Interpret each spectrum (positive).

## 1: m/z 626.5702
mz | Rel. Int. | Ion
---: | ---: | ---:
149.0754 | 0.040 | 
281.0415 | 0.111 | 
327.2888 | 0.492 | C20H39O3+
339.2853 | 0.297 | 
591.5339 | 1.000 | C38H71O4+
626.5791 | 0.124 | C38H76NO5+ precursor
Interpretation: Ion C38H76NO5+, likely [M+NH4]+ of C38H72O5; structure open. Class: Glycerolipids. (p = 0.98). tR 490 s.

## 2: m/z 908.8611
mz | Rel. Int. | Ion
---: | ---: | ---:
267.2769 | 0.020 | 
523.4719 | 0.084 | C33H63O4+
551.4949 | 0.068 | 
579.5349 | 0.108 | C37H71O4+
607.5677 | 0.253 | C39H75O4+
607.5998 | 0.031 | C40H79O3+
635.5970 | 0.309 | C41H79O4+
649.6011 | 0.032 | 
663.6282 | 0.108 | C43H83O4+
663.6559 | 0.027 | 
908.8634 | 1.000 | C57H114NO6+ precursor
Interpretation: The ion is C57H114NO6+. Class: Glycerolipids. (p = 1.00). tR 676 s.

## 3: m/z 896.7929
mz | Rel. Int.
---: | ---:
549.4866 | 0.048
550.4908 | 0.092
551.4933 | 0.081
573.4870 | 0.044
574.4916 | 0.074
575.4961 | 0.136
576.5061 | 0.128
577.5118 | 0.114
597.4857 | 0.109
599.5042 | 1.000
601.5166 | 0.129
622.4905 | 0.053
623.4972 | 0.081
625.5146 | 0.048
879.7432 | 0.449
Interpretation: No confident match or formula. tR 600 s.

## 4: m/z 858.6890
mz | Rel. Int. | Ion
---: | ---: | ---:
116.9691 | 0.078 | 
184.0734 | 0.637 | C5H15NO4P+
195.0360 | 1.000 | 
763.5017 | 0.048 | 
793.5545 | 0.068 | 
Interpretation: phosphatidylcholine; PC 41:1; C49H96NO8P; [M+H]+. tR 545 s.

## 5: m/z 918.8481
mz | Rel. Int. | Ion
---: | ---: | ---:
549.4862 | 0.010 | C35H65O4+
575.5036 | 0.031 | C37H67O4+
577.5173 | 0.052 | C37H69O4+
589.5272 | 0.017 | 
591.5363 | 0.012 | C38H71O4+
593.5403 | 0.011 | 
603.5417 | 0.051 | 
605.5500 | 0.162 | C39H73O4+
617.5501 | 0.166 | C40H73O4+
619.5687 | 0.206 | C40H75O4+
621.5817 | 0.042 | C40H77O4+
631.5732 | 0.024 | 
634.6437 | 0.024 | 
645.5820 | 0.076 | C42H77O4+
647.5981 | 0.042 | C42H79O4+
828.6693 | 0.018 | 
900.7548 | 0.017 | 
901.8494 | 0.008 | 
918.8482 | 1.000 | C58H112NO6+ precursor
Interpretation: The ion is C58H112NO6+. Class: Glycerolipids. (p = 1.00). tR 658 s.

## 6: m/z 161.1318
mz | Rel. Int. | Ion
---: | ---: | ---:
65.0393 | 0.047 | C5H5+
67.0568 | 0.098 | 
69.0749 | 0.024 | 
77.0385 | 0.089 | C6H5+
79.0558 | 0.103 | 
79.0655 | 0.026 | 
81.0702 | 0.033 | C6H9+
91.0557 | 0.316 | 
103.0533 | 0.044 | C8H7+
105.0711 | 0.418 | C8H9+
117.0739 | 0.063 | 
119.0848 | 0.300 | C9H11+
131.0847 | 0.025 | C10H11+
131.0908 | 0.100 | 
133.1021 | 0.314 | C10H13+
161.1333 | 1.000 | C12H17+ precursor
Interpretation: The ion is C12H17+. (p = 1.00). tR 656 s.

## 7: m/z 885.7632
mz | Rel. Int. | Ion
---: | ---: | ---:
59.0636 | 0.113 | 
261.2219 | 0.014 | C18H29O+
263.2384 | 0.026 | C18H31O+
319.2643 | 0.013 | C21H35O2+
337.2772 | 0.020 | 
547.4713 | 0.028 | 
562.4911 | 0.013 | 
564.4980 | 0.017 | C35H66NO4+
571.4725 | 0.115 | 
573.4868 | 0.331 | 
575.5041 | 0.235 | 
589.5050 | 0.014 | 
597.4868 | 0.175 | 
599.5049 | 0.275 | C39H67O4+
601.5216 | 0.026 | C39H69O4+
625.5241 | 0.014 | C41H69O4+
835.7146 | 0.024 | 
853.7326 | 0.043 | 
882.9450 | 0.022 | 
885.7646 | 1.000 | C55H101N2O6+ precursor
Interpretation: The ion is C55H101N2O6+. Another ion of the same compound would help confirm this. (p = 0.91). tR 600 s.

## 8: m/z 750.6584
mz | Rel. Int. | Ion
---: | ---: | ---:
265.2458 | 0.018 | 
451.3815 | 0.083 | C28H51O4+
453.3936 | 0.139 | C28H53O4+
465.3917 | 0.049 | C29H53O4+
477.3967 | 0.121 | C30H53O4+
479.4080 | 0.075 | C30H55O4+
479.4343 | 0.027 | 
491.4107 | 0.106 | C31H55O4+
493.4268 | 0.026 | C31H57O4+
505.4241 | 0.036 | C32H57O4+
507.4396 | 0.020 | C32H59O4+
507.4725 | 0.016 | 
519.4471 | 0.030 | 
533.4569 | 0.028 | C34H61O4+
535.4753 | 0.027 | C34H63O4+
547.4667 | 0.024 | 
549.4835 | 0.047 | 
561.4858 | 0.105 | C36H65O4+
563.4932 | 0.046 | C35H65NO4+•
575.5030 | 0.144 | C37H67O4+
733.6213 | 0.026 | 
750.6597 | 1.000 | C46H88NO6+ precursor
Interpretation: The ion is C46H88NO6+. Class: Glycerolipids. (p = 0.99). tR 563 s.

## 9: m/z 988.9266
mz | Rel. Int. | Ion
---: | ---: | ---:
339.2969 | 0.009 | 
575.5051 | 0.084 | C37H67O4+
577.5124 | 0.013 | 
603.5322 | 0.113 | C39H71O4+
661.5922 | 0.007 | 
663.6293 | 0.007 | C43H83O4+
687.6262 | 0.078 | C45H83O4+
689.6440 | 0.141 | C45H85O4+
691.6599 | 0.105 | C45H87O4+
715.6633 | 0.098 | C47H87O4+
717.6682 | 0.041 | C46H87NO4+•
717.7228 | 0.009 | 
985.8251 | 0.008 | 
988.9276 | 1.000 | C63H122NO6+ precursor
Interpretation: The ion is C63H122NO6+. Class: Glycerolipids. (p = 1.00). tR 695 s.

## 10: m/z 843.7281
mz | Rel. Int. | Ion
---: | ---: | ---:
184.0739 | 0.208 | C5H15NO4P+
783.5561 | 0.009 | 
843.7278 | 1.000 | C49H100N2O6P+ precursor
Interpretation: SM 44:1;O2, C49H99N2O6P, [M+H]+; sphingomyelin by its class-specific fragments. tR 524 s.

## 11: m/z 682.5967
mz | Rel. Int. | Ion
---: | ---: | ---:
383.3154 | 0.385 | C23H43O4+
385.3499 | 0.052 | 
409.3300 | 0.579 | C25H45O4+
411.3424 | 0.046 | 
439.3850 | 0.027 | 
549.4798 | 0.045 | 
577.5201 | 0.452 | C37H69O4+
664.6600 | 0.039 | 
682.5975 | 1.000 | C41H80NO6+ precursor
Interpretation: Ion C41H80NO6+, likely [M+NH4]+ of C41H76O6; structure open. Class: Glycerolipids. (p = 0.98). tR 532 s.

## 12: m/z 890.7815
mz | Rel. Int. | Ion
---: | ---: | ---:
279.2322 | 0.021 | C18H31O2+
569.4567 | 0.027 | 
571.4729 | 0.048 | 
575.5035 | 0.035 | 
577.5184 | 0.389 | C37H69O4+
591.4979 | 0.357 | C37H67O5+
593.5121 | 0.031 | C37H69O5+
595.4713 | 0.034 | 
597.4871 | 0.024 | 
603.5334 | 0.056 | C39H71O4+
617.5125 | 0.461 | C39H69O5+
873.7504 | 0.185 | 
890.7748 | 1.000 | C55H104NO7+ precursor
Interpretation: [M+NH4]+ of C55H100O7. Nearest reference: TG 52:3;O; the fit is partial. Compound class: triacylglycerol. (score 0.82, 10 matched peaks). tR 572 s.

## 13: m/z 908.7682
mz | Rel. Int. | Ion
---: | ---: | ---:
311.2373 | 0.018 | C22H31O+
561.4789 | 0.034 | C35H63NO4+•
563.5021 | 0.191 | C36H67O4+
587.5020 | 0.059 | C38H67O4+
589.5181 | 0.057 | C38H69O4+
599.5010 | 0.022 | C39H67O4+
609.4827 | 0.036 | 
611.5031 | 0.047 | C40H67O4+
613.5126 | 0.017 | 
621.4904 | 0.025 | C41H65O4+
623.5034 | 0.059 | C41H67O4+
625.5404 | 0.014 | C38H73O6+
635.5082 | 0.035 | C42H67O4+
637.5299 | 0.018 | 
649.5180 | 0.035 | C43H69O4+
826.6972 | 0.057 | C52H92NO6+
873.7252 | 0.011 | 
890.8285 | 0.016 | 
891.7454 | 0.055 | C58H99O6+
902.7272 | 0.181 | 
905.8616 | 0.013 | 
908.7698 | 1.000 | C58H102NO6+ precursor
Interpretation: The ion is C58H102NO6+. Class: Glycerolipids. (p = 0.98). tR 608 s.

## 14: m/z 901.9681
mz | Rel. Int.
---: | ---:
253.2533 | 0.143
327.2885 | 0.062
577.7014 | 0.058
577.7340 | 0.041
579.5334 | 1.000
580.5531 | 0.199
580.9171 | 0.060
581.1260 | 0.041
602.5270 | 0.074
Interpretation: Unknown. tR 652 s.

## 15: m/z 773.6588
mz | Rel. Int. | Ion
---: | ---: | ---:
184.0735 | 0.089 | C5H15NO4P+
264.2676 | 0.034 | C18H34N+
614.6205 | 0.152 | C42H80NO+
632.6352 | 0.487 | C42H82NO2+
712.6146 | 0.020 | 
713.6312 | 0.022 | C42H86N2O4P+
755.6389 | 0.099 | C44H88N2O5P+
773.6520 | 1.000 | C44H90N2O6P+ precursor
Interpretation: The ion is C44H90N2O6P+. Class: Organic phosphoric acids and derivatives. (p = 1.00). tR 499 s.

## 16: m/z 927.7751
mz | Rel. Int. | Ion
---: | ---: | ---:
59.0627 | 0.038 | 
149.1167 | 0.019 | C7H17O3+
575.5090 | 0.037 | 
645.4819 | 0.029 | C38H65N2O6+
656.5071 | 0.049 | 
733.5645 | 0.010 | 
740.5912 | 0.104 | C47H80O6+•
741.6230 | 0.042 | C47H83NO5+•
768.6397 | 0.042 | C48H84N2O5+•
769.5898 | 0.176 | C47H79NO7+•
771.6050 | 0.069 | C47H81NO7+•
771.6383 | 0.021 | C48H85NO6+•
785.5975 | 0.139 | 
827.6520 | 0.088 | C50H87N2O7+
842.6883 | 0.022 | C52H92NO7+
867.5861 | 0.045 | 
881.7100 | 0.091 | C55H95NO7+•
881.7457 | 0.091 | C56H99NO6+•
883.7297 | 0.011 | 
924.8286 | 0.058 | 
927.7794 | 1.000 | C57H103N2O7+ precursor
Interpretation: The ion is C57H103N2O7+. Another ion of the same compound would help confirm this. (p = 0.95). tR 587 s.

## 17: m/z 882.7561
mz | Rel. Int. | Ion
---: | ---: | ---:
267.2157 | 0.018 | 
269.2297 | 0.014 | 
287.2442 | 0.019 | 
339.2895 | 0.024 | C21H39O3+
535.4723 | 0.045 | C34H63O4+
537.4911 | 0.080 | 
561.4917 | 0.133 | 
563.5055 | 0.110 | C36H67O4+
575.5082 | 0.028 | 
577.5230 | 0.029 | 
583.4705 | 0.029 | C38H63O4+
585.4847 | 0.017 | C38H65O4+
587.5016 | 0.017 | C38H67O4+
597.4918 | 0.036 | C39H65O4+
599.5037 | 0.027 | C39H67O4+
609.4929 | 0.051 | C40H65O4+
623.4998 | 0.028 | 
625.5232 | 0.061 | C41H69O4+
800.6779 | 0.054 | C50H90NO6+
864.8241 | 0.017 | 
865.7237 | 0.065 | C56H97O6+
882.7557 | 1.000 | C56H100NO6+ precursor
Interpretation: The ion is C56H100NO6+. Class: Glycerolipids. (p = 0.97). tR 604 s.

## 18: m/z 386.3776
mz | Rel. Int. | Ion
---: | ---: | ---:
109.1053 | 0.052 | 
119.0874 | 0.109 | 
133.0992 | 0.046 | 
135.1171 | 0.098 | C10H15+
145.1025 | 0.068 | 
147.1165 | 0.176 | C11H15+
149.1321 | 0.048 | C11H17+
161.1331 | 0.146 | C12H17+
175.1497 | 0.082 | 
189.1652 | 0.045 | C14H21+
231.2089 | 0.050 | 
345.1592 | 0.047 | 
369.3521 | 1.000 | C27H45+
386.3810 | 0.160 | C27H48N+ precursor
Interpretation: The ion is C27H48N+. Class: Steroids and steroid derivatives. (p = 1.00). tR 642 s.

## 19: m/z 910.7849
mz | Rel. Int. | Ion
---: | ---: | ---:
264.2682 | 0.012 | C18H34N+
337.2729 | 0.013 | C21H37O3+
563.5040 | 0.117 | C36H67O4+
565.5168 | 0.079 | C36H69O4+
577.5516 | 0.009 | 
589.5223 | 0.100 | C38H69O4+
591.5276 | 0.031 | 
591.5495 | 0.012 | C42H71O+
601.5220 | 0.010 | C39H69O4+
611.5131 | 0.048 | 
613.5218 | 0.022 | C40H69O4+
614.6231 | 0.010 | C42H80NO+
623.5020 | 0.024 | C41H67O4+
625.5196 | 0.040 | C41H69O4+
630.6270 | 0.011 | 
637.5239 | 0.031 | C42H69O4+
651.5333 | 0.011 | C43H71O4+
828.7144 | 0.041 | C52H94NO6+
831.5184 | 0.011 | 
892.8459 | 0.068 | 
893.7652 | 0.053 | C58H101O6+
910.7850 | 1.000 | C58H104NO6+ precursor
Interpretation: The ion is C58H104NO6+. Class: Glycerolipids. (p = 0.98). tR 619 s.

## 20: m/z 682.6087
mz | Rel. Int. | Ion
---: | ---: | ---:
297.2451 | 0.087 | 
297.2582 | 0.045 | C22H33+
369.3508 | 1.000 | C27H45+
665.5840 | 0.141 | C45H77O3+
682.6154 | 0.308 | C45H80NO3+ precursor
Interpretation: [M+NH4]+ of CE 18:2;O, C45H76O3. (p = 0.98). tR 578 s.

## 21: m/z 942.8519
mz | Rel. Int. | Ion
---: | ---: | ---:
591.5319 | 0.032 | C38H71O4+
593.5410 | 0.025 | 
593.5558 | 0.024 | C41H71NO+•
601.5215 | 0.045 | C39H69O4+
603.5281 | 0.027 | 
605.5533 | 0.046 | C39H73O4+
615.5247 | 0.019 | 
619.5692 | 0.037 | C40H75O4+
629.5486 | 0.045 | C41H73O4+
641.5524 | 0.048 | C42H73O4+
643.5625 | 0.124 | 
645.5858 | 0.093 | C42H77O4+
655.5598 | 0.058 | 
669.5781 | 0.035 | 
857.7522 | 0.033 | C54H99NO6+•
857.7913 | 0.021 | C56H105O5+
884.7726 | 0.215 | C56H102NO6+
907.8128 | 0.019 | C60H107O5+
924.9127 | 0.036 | 
925.8253 | 0.098 | C60H109O6+
939.8411 | 0.025 | 
942.8469 | 1.000 | C60H112NO6+ precursor
Interpretation: The ion is C60H112NO6+. Class: Glycerolipids. (p = 0.98). tR 647 s.

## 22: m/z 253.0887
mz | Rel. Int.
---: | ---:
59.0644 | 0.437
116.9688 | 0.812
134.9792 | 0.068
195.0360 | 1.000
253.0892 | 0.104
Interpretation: Unknown. tR 689 s.

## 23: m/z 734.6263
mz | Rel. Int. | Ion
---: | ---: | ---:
184.0721 | 0.132 | C9H12O4+•
261.2209 | 0.044 | C18H29O+
435.3469 | 0.173 | C27H47O4+
437.3673 | 0.138 | 
439.3780 | 0.114 | C27H51O4+
439.4167 | 0.036 | C28H55O3+
461.3559 | 0.047 | 
461.3722 | 0.141 | 
463.3816 | 0.102 | C29H51O4+
465.3895 | 0.043 | 
489.3771 | 0.038 | 
489.4141 | 0.053 | C28H57O6+
491.4149 | 0.042 | 
545.4551 | 0.046 | C35H61O4+
547.4670 | 0.032 | 
549.4923 | 0.149 | C35H65O4+
573.4899 | 0.124 | C37H65O4+
575.5033 | 0.135 | C37H67O4+
601.5054 | 0.042 | C38H67NO4+•
717.5850 | 0.041 | 
717.6127 | 0.046 | 
734.6293 | 1.000 | C45H84NO6+ precursor
Interpretation: Level 4: C45H84NO6+. tR 541 s.

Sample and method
Organism listed for the study: Homo sapiens/Rattus norvegicus
This injection: method: QTOF positive mode
Study: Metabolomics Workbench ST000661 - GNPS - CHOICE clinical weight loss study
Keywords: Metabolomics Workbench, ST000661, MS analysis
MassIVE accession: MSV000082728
